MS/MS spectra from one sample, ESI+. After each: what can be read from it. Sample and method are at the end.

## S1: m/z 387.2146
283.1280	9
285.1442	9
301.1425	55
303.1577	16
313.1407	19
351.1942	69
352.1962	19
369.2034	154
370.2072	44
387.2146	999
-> Unassigned. tR 287 s.

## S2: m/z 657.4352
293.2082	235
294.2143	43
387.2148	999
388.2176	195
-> Unassigned. tR 287 s.

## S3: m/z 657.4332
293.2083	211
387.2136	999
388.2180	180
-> Unassigned. tR 288 s.

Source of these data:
Sample origin: Homo sapiens
MS platform: maXis
Material: feces (swab extract)
Extract: 90% ethanol
Data set: AMG 500 09202016
Keywords: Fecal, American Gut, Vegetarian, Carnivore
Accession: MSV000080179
